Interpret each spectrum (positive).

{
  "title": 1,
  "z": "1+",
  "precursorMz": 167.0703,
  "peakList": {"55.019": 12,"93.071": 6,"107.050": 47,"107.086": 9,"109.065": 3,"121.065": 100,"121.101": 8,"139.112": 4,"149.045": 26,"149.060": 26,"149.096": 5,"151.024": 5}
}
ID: Ion formula C9H11O3+; adduct and structure open. Confidence 1.00. Observed at 665 s.
Peaks:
55.019 C3H3O+
93.071 C7H9+ (loss of C2H2O3)
107.050 C7H7O+ (loss of C2H4O2)
121.065 C8H9O+ (loss of CH2O2)
149.060 C9H9O2+ (loss of H2O)

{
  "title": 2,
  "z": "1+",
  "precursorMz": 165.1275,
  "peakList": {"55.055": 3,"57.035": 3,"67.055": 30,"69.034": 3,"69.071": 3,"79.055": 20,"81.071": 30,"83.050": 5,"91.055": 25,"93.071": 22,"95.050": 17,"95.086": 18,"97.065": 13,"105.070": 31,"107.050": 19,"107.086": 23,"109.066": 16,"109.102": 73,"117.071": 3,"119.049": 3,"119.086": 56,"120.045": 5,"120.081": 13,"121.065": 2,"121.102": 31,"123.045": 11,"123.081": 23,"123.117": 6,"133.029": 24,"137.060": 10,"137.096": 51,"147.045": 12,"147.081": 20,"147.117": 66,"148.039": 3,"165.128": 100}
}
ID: The ion is best explained as C11H17O+. Observed at 665 s.
Peaks:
55.055 C4H7+
57.035 C3H5O+
67.055 C5H7+ (loss of C6H10O)
69.034 C4H5O+ (loss of C7H12)
69.071 C5H9+ (loss of C6H8O)
79.055 C6H7+ (loss of C5H10O)
81.071 C6H9+ (loss of C5H8O)
83.050 C5H7O+ (loss of C6H10)
91.055 C7H7+ (loss of C4H10O)
93.071 C7H9+ (loss of C4H8O)
95.050 C6H7O+ (loss of C5H10)
95.086 C7H11+ (loss of C4H6O)
97.065 C6H9O+ (loss of C5H8)
105.070 C8H9+ (loss of C3H8O)
107.050 C7H7O+ (loss of C4H10)
107.086 C8H11+ (loss of C3H6O)
109.066 C7H9O+ (loss of C4H8)
109.102 C8H13+ (loss of C3H4O)
119.086 C9H11+ (loss of C2H6O)
121.102 C9H13+ (loss of C2H4O)
123.081 C8H11O+ (loss of C3H6)
123.117 C9H15+ (loss of C2H2O)
137.096 C9H13O+ (loss of C2H4)
147.117 C11H15+ (loss of H2O)
165.128 precursor

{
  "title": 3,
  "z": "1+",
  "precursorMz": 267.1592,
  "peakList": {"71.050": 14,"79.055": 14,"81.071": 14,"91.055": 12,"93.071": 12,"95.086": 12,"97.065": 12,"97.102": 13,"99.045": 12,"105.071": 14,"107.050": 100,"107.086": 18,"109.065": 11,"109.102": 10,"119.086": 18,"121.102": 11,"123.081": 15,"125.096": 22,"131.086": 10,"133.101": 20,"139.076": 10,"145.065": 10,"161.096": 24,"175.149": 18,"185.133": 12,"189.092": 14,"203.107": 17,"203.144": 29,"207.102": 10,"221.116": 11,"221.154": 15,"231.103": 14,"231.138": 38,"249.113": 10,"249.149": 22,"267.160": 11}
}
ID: Ion formula C15H23O4+; adduct and structure open. Confidence 0.99. Observed at 665 s.
Peaks:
71.050 C4H7O+
79.055 C6H7+
81.071 C6H9+
91.055 C7H7+
93.071 C7H9+
95.086 C7H11+
97.065 C6H9O+
97.102 C7H13+
99.045 C5H7O2+
105.071 C8H9+
107.050 C7H7O+
107.086 C8H11+
109.065 C7H9O+
109.102 C8H13+
119.086 C9H11+
121.102 C9H13+
123.081 C8H11O+
125.096 C8H13O+
131.086 C10H11+
133.101 C10H13+
139.076 C8H11O2+
145.065 C10H9O+
161.096 C11H13O+
175.149 C13H19+ (loss of C2H4O4)
185.133 C14H17+ (loss of CH6O4)
189.092 C12H13O2+ (loss of C3H10O2)
203.107 C13H15O2+ (loss of C2H8O2)
203.144 C14H19O+ (loss of CH2O2 + H2O)
207.102 C12H15O3+ (loss of C3H8O)
231.138 C15H19O2+ (loss of 2 H2O)
249.149 C15H21O3+ (loss of H2O)
267.160 precursor

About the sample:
Organism or sample type: Mus musculus
Instrument: Q-Exactive
Study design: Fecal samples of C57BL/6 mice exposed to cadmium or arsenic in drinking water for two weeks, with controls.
Time: 2 weeks exposure
Method: nanoLC Q-Exactive positive DDA
Medium: drinking water
Material: feces
Strain: C57BL/6
Title: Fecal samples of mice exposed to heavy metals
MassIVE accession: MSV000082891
